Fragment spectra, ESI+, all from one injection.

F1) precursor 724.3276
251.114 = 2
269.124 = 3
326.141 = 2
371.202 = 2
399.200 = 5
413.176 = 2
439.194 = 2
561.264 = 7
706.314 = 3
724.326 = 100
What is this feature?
Ion C40H48F2NO9+; neutral C40H47F2NO9, RDBE 17; structure open. Observed at 90 s.
Assigned peaks: m/z 269.124 C10H21O8+; m/z 706.314 C40H46F2NO8+ (H2O lost); m/z 724.326 C40H48F2NO9+ precursor

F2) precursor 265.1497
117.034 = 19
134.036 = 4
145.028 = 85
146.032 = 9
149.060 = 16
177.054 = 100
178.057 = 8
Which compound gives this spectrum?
Not annotated. Observed at 115 s.

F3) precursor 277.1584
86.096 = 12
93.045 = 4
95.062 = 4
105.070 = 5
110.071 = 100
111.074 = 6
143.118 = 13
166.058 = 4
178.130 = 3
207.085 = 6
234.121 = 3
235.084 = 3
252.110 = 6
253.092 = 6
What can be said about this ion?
No confident match or formula. Observed at 127 s.

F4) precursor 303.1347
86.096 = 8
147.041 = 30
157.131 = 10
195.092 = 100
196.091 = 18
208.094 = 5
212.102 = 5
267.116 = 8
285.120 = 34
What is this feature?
Unassigned. Observed at 136 s.

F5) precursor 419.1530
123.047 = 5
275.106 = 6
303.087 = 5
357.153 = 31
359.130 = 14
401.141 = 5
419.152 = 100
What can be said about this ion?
Ion C16H28NaO11+, likely [M+Na]+ of C16H28O11; structure open. Confidence 0.95. Observed at 139 s.
Possible structures for C16H28O11 [M+Na]+ (probability): CC(O)C(C)OC1OC(COC(=O)CC(C)(O)CC(=O)O)C(O)C(O)C1O (in silico) 0.10; something else 0.90
Assigned peaks: m/z 357.153 C15H26NaO8+ (CH2O3 lost); m/z 359.130 C14H24NaO9+ (C2H4O2 lost); m/z 401.141 C16H26NaO10+ (H2O lost); m/z 419.152 C16H28NaO11+ precursor

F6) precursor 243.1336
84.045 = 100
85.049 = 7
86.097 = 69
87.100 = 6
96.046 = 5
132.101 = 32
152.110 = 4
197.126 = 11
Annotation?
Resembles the [M+H]+ spectrum of Pyroglutamylvaline (CC(C)C(NC(=O)C1CCC(=O)N1)C(=O)O, m/z 229.1183); the precursor differs by +CH2. Likely C11H18N2O4, observed as [M+H]+. Most simply one more CH2 (methylated form or homolog), position undetermined. Treat the relationship as a lead only. Observed at 174 s.
Assigned peaks: m/z 84.045 C4H6NO+ (C7H13NO3 lost); m/z 86.097 C5H12N+ (C6H7NO4 lost); m/z 132.101 C6H14NO2+ (C5H5NO2 lost)

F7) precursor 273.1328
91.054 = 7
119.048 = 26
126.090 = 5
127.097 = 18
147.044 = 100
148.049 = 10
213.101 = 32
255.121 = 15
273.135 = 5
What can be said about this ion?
Ion C14H17N4O2+, likely [M+H]+ of C14H16N4O2; structure open. Likely class: Cinnamic acids and derivatives. Confidence 0.97. Observed at 175 s.
Assigned peaks: m/z 91.054 C7H7+ (C7H10N4O2 lost); m/z 119.048 C6H5N3+•; m/z 126.090 C7H12NO+ (C7H5N3O lost); m/z 127.097 C5H11N4+ (C9H6O2 lost); m/z 147.044 C9H7O2+ (C5H10N4 lost); m/z 213.101 C13H13N2O+ (CH4N2O lost); m/z 273.135 C14H17N4O2+ precursor

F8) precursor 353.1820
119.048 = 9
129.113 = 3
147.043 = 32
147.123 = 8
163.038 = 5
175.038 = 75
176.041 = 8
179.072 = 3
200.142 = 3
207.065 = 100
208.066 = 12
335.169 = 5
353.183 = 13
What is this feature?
Ion C16H25N4O5+, likely [M+H]+ of C16H24N4O5; structure open. Likely class: Cinnamic acids and derivatives. Confidence 0.98. Observed at 179 s.
Possible structures for C16H24N4O5 [M+H]+ (probability): COc1cc(C=CC(=O)NCCC(O)CN=C(N)N)cc(OC)c1O (in silico) 0.15; COc1cc(C=CC(=O)NCC(O)CCN=C(N)N)cc(OC)c1O (in silico) 0.03; something else 0.82
Assigned peaks: m/z 147.043 C9H7O2+; m/z 147.123 C5H15N4O+; m/z 163.038 C9H7O3+ (C7H18N4O2 lost); m/z 175.038 C10H7O3+ (C6H18N4O2 lost); m/z 207.065 C11H11O4+ (C5H14N4O lost); m/z 335.169 C16H23N4O4+ (H2O lost); m/z 353.183 C16H25N4O5+ precursor

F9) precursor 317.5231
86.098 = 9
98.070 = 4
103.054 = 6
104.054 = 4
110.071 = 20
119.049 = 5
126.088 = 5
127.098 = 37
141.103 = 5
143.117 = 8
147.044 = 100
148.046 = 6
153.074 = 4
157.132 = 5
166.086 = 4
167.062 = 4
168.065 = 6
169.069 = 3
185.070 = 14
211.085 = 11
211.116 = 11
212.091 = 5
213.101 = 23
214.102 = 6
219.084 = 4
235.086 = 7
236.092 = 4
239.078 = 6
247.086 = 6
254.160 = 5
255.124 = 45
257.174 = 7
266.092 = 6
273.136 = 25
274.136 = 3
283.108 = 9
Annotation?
Unknown. Observed at 205 s.

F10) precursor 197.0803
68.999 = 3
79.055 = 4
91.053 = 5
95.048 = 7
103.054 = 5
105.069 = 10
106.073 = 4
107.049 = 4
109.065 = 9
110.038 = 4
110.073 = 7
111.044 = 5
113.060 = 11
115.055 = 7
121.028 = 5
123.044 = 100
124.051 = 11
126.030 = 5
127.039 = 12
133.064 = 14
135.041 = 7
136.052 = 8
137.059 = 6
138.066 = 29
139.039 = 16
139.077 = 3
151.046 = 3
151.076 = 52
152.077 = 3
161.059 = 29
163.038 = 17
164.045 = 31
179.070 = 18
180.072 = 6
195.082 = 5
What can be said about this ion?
The ion is C10H13O4+. Confidence 1.00. Observed at 223 s.
Assigned peaks: m/z 91.053 C7H7+ (C3H6O4 lost); m/z 95.048 C6H7O+ (C4H6O3 lost); m/z 103.054 C8H7+ (C2H6O4 lost); m/z 105.069 C8H9+ (C2H4O4 lost); m/z 109.065 C7H9O+ (C3H4O3 lost); m/z 111.044 C6H7O2+ (C4H6O2 lost); m/z 113.060 C6H9O2+ (C4H4O2 lost); m/z 121.028 C7H5O2+ (C3H8O2 lost); m/z 123.044 C7H7O2+ (C3H6O2 lost); m/z 124.051 C7H8O2+•; m/z 127.039 C6H7O3+ (C4H6O lost); m/z 133.064 C9H9O+ (CH2O2 + H2O lost); m/z 137.059 C8H9O2+ (C2H4O2 lost); m/z 138.066 C8H10O2+•; m/z 139.039 C7H7O3+ (C3H6O lost); m/z 151.076 C9H11O2+ (CH2O2 lost); m/z 161.059 C10H9O2+ (2 H2O lost); m/z 163.038 C9H7O3+ (CH6O lost); m/z 164.045 C9H8O3+•; m/z 179.070 C10H11O3+ (H2O lost)

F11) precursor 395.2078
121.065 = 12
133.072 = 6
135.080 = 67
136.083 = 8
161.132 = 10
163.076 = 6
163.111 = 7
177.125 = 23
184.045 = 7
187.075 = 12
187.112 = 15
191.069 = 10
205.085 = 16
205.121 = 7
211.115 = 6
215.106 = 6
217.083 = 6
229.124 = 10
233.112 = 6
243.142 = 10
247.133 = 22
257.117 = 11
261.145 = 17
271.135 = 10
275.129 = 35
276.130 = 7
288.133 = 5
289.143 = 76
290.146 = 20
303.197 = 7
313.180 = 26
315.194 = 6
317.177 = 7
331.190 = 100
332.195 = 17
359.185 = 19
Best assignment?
Ion C21H31O7+, likely [M+H]+ of C21H30O7; structure open. Likely class: Prenol lipids. Confidence 0.95. Observed at 250 s.
Assigned peaks: m/z 121.065 C8H9O+; m/z 135.080 C9H11O+; m/z 161.132 C12H17+; m/z 163.076 C10H11O2+; m/z 163.111 C11H15O+; m/z 187.075 C12H11O2+; m/z 187.112 C13H15O+; m/z 205.085 C12H13O3+ (C9H18O4 lost); m/z 205.121 C13H17O2+ (C8H14O5 lost); m/z 215.106 C14H15O2+ (C7H16O5 lost); m/z 247.133 C15H19O3+ (C6H12O4 lost); m/z 289.143 C17H21O4+ (C4H10O3 lost); m/z 313.180 C20H25O3+ (CH6O4 lost); m/z 315.194 C20H27O3+ (CH4O4 lost); m/z 331.190 C20H27O4+ (CH2O2 + H2O lost); m/z 359.185 C21H27O5+ (2 H2O lost)

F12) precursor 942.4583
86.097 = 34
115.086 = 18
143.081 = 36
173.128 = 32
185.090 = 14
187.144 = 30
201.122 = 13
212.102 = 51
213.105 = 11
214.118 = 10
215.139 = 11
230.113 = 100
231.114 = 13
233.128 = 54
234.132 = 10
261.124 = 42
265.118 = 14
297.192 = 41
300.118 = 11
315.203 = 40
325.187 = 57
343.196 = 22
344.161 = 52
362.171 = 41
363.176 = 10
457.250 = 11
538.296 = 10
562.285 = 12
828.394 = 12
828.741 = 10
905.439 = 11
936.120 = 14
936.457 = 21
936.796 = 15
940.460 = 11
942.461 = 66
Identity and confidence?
Unassigned. Observed at 251 s.

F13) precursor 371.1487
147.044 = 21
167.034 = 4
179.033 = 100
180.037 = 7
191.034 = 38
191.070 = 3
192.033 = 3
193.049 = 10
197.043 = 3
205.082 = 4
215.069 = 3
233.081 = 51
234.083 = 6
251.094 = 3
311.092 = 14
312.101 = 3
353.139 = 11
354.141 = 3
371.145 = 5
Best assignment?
Ion C21H23O6+, likely [M+H]+ of C21H22O6; structure open. Confidence 0.91. Observed at 279 s.
Assigned peaks: m/z 147.044 C9H7O2+; m/z 167.034 C8H7O4+; m/z 179.033 C9H7O4+ (C12H16O2 lost); m/z 191.034 C10H7O4+ (C11H16O2 lost); m/z 193.049 C10H9O4+ (C11H14O2 lost); m/z 233.081 C13H13O4+ (C8H10O2 lost); m/z 311.092 C18H15O5+ (C3H8O lost); m/z 353.139 C21H21O5+ (H2O lost); m/z 371.145 C21H23O6+ precursor

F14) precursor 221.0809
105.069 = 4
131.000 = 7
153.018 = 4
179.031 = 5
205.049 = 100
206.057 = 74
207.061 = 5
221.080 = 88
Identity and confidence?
The ion is C12H13O4+. Likely class: Benzopyrans. Confidence 1.00. Observed at 316 s.
Assigned peaks: m/z 153.018 C7H5O4+ (C5H8 lost); m/z 205.049 C11H9O4+ (CH4 lost); m/z 206.057 C11H10O4+•; m/z 221.080 C12H13O4+ precursor

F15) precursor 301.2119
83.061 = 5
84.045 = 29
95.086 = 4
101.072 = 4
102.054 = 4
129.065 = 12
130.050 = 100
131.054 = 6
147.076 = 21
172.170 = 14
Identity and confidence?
C15H28N2O4, seen as [M+H]+. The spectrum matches Gln-C10:0, CCCCCCCCCC(=O)NC(CCC(N)=O)C(=O)O (MSI level 2). Observed at 318 s.
Assigned peaks: m/z 83.061 C4H7N2+; m/z 95.086 C7H11+; m/z 102.054 C4H8NO2+ (C11H21NO2 lost); m/z 129.065 C5H9N2O2+ (C10H20O2 lost); m/z 130.050 C5H8NO3+ (piece *C(CCC(N)=O)C(=O)O); m/z 147.076 C5H11N2O3+ (piece *NC(CCC(N)=O)C(=O)O); m/z 172.170 C10H22NO+ (piece *NC(=O)CCCCCCCCC)

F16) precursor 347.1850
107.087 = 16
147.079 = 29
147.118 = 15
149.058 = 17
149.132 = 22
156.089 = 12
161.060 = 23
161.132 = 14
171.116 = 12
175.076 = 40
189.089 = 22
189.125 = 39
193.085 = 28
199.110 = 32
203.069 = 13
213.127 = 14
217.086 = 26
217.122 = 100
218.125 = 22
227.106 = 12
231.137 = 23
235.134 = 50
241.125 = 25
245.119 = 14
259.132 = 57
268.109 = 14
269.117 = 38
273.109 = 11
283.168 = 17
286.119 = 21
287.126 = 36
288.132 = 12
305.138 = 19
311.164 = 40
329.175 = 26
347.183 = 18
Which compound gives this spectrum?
The ion is C20H27O5+. Confidence 1.00. Observed at 327 s.
Assigned peaks: m/z 147.079 C10H11O+; m/z 147.118 C11H15+; m/z 149.132 C11H17+ (C9H10O5 lost); m/z 161.060 C10H9O2+ (C10H18O3 lost); m/z 161.132 C12H17+ (C8H10O5 lost); m/z 171.116 C13H15+ (C7H12O5 lost); m/z 189.089 C12H13O2+ (C8H14O3 lost); m/z 193.085 C11H13O3+ (C9H14O2 lost); m/z 203.069 C12H11O3+ (C8H16O2 lost); m/z 213.127 C15H17O+ (C5H10O4 lost); m/z 217.086 C13H13O3+ (C7H14O2 lost); m/z 217.122 C14H17O2+ (C6H10O3 lost); m/z 227.106 C15H15O2+ (C5H12O3 lost); m/z 231.137 C15H19O2+ (C5H8O3 lost); m/z 235.134 C14H19O3+ (C6H8O2 lost); m/z 259.132 C16H19O3+ (C4H8O2 lost); m/z 268.109 C17H16O3+•; m/z 269.117 C17H17O3+ (C3H10O2 lost); m/z 283.168 C19H23O2+ (CH2O2 + H2O lost); m/z 286.119 C17H18O4+•; m/z 287.126 C17H19O4+ (C3H8O lost); m/z 305.138 C17H21O5+ (C3H6 lost); m/z 311.164 C20H23O3+ (2 H2O lost); m/z 329.175 C20H25O4+ (H2O lost); m/z 347.183 C20H27O5+ precursor

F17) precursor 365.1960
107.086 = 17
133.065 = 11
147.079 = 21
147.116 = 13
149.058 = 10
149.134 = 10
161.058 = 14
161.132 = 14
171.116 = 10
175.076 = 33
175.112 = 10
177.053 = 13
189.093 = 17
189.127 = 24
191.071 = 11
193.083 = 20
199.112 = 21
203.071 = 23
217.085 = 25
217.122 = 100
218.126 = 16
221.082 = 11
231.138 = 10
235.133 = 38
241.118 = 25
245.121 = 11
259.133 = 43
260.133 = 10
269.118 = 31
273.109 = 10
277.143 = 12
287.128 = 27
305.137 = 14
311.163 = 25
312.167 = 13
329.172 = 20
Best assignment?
Ion C20H29O6+, likely [M+H]+ of C20H28O6; structure open. Confidence 0.96. Observed at 329 s.
Possible structures for C20H28O6 [M+H]+ (probability): CC(C)C(=O)C1=C(O)C2(O)C(=O)CC3C(C)(C)C(C(C)(C)O)CC32C1=O 0.19; something else 0.81
Assigned peaks: m/z 107.086 C8H11+; m/z 133.065 C9H9O+; m/z 147.116 C11H15+; m/z 149.058 C9H9O2+; m/z 161.132 C12H17+; m/z 171.116 C13H15+ (C7H14O6 lost); m/z 175.076 C11H11O2+ (C9H18O4 lost); m/z 175.112 C12H15O+ (C8H14O5 lost); m/z 177.053 C10H9O3+ (C10H20O3 lost); m/z 189.127 C13H17O+ (C7H12O5 lost); m/z 191.071 C11H11O3+ (C9H18O3 lost); m/z 199.112 C14H15O+ (C6H14O5 lost); m/z 203.071 C12H11O3+ (C8H18O3 lost); m/z 217.085 C13H13O3+ (C7H16O3 lost); m/z 217.122 C14H17O2+ (C6H12O4 lost); m/z 231.138 C15H19O2+ (C5H10O4 lost); m/z 235.133 C14H19O3+ (C6H10O3 lost); m/z 259.133 C16H19O3+ (C4H10O3 lost); m/z 269.118 C17H17O3+ (C3H12O3 lost); m/z 277.143 C16H21O4+ (C4H8O2 lost); m/z 287.128 C17H19O4+ (C3H10O2 lost); m/z 305.137 C17H21O5+ (C3H8O lost); m/z 311.163 C20H23O3+ (3 H2O lost)

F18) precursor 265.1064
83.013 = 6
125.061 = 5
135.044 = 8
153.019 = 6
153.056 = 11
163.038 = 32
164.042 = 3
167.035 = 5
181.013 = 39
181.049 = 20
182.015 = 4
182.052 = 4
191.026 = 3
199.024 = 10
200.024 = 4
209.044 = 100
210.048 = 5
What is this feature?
Ion C14H17O5+, likely [M+H]+ of C14H16O5; structure open. Likely class: Benzopyrans. Confidence 0.97. Observed at 344 s.
Assigned peaks: m/z 83.013 C4H3O2+ (C10H14O3 lost); m/z 135.044 C8H7O2+ (C6H10O3 lost); m/z 153.019 C7H5O4+ (C7H12O lost); m/z 163.038 C9H7O3+ (C5H10O2 lost); m/z 181.013 C8H5O5+ (C6H12 lost); m/z 181.049 C9H9O4+ (C5H8O lost); m/z 209.044 C10H9O5+ (C4H8 lost)

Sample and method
Source given for the study: food metagenome
Instrument: maXis
Sample: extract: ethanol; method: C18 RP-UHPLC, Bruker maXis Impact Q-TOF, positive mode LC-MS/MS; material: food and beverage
Dataset: Global Foodomics dataset 3500
Tags: food
